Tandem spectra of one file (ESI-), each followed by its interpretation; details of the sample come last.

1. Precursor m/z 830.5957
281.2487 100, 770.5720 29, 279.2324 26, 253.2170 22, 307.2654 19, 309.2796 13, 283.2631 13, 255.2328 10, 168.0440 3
Lipid: PC 18:1_18:1 (C44H84NO8P, [M+HCOO]-).

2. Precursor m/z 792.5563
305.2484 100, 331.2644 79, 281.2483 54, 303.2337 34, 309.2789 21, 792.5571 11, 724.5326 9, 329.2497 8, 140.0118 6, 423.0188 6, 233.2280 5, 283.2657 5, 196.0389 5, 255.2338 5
Level 3: PE 40:5 | C45H80NO8P | [M-H]-. Sum composition; the individual chains are not resolved.

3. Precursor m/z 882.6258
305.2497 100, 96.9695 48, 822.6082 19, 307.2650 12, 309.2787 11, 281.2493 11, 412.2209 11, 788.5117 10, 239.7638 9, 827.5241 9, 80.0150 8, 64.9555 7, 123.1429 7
Ion C49H89NO10P-, likely [M+HCOO]- of C48H88NO8P; structure open. Class: Glycerophospholipids. (p = 0.92).

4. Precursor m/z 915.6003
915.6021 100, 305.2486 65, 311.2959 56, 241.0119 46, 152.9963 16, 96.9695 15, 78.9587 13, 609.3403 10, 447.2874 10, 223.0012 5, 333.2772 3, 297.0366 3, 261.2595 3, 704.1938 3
[M-H]- of PI 20:0_20:3, C49H89O13P (rule-based lipid annotation). Chain lengths come from the fragments; sn-positions and double-bond positions are open.

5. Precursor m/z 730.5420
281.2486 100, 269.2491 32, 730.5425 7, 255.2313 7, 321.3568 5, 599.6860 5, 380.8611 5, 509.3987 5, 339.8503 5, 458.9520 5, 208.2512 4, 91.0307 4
Ion C40H77NO8P-, likely [M-H]- of C40H78NO8P; structure open. Class: Glycerophospholipids. (p = 0.97).

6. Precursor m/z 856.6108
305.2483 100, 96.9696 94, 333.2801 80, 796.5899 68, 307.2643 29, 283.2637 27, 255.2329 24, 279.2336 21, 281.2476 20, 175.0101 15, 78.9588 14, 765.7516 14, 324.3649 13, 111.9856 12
phosphatidylcholine; PC 38:3; C46H86NO8P; [M+HCOO]-. Only the total of carbons and double bonds is known.

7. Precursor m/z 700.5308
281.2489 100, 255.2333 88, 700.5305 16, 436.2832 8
Composition C39H75NO7P-; not identified further. (p = 1.00).

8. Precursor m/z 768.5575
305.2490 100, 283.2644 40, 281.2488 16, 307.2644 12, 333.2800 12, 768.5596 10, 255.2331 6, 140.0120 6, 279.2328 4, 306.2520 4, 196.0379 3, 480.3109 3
Fragments are those of a phosphatidylethanolamine. Mass fits PE 18:0_20:3, C43H80NO8P, as [M-H]-.

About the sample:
Organism or sample type: Homo sapiens
Instrument: Thermo Q Exactive Orbitrap
Material: LNCaP AI cells
Strain: LNCaP AI
Extract: butanol-methanol (1:1)
Method: negative polarity, reversed-phase C18
Sample: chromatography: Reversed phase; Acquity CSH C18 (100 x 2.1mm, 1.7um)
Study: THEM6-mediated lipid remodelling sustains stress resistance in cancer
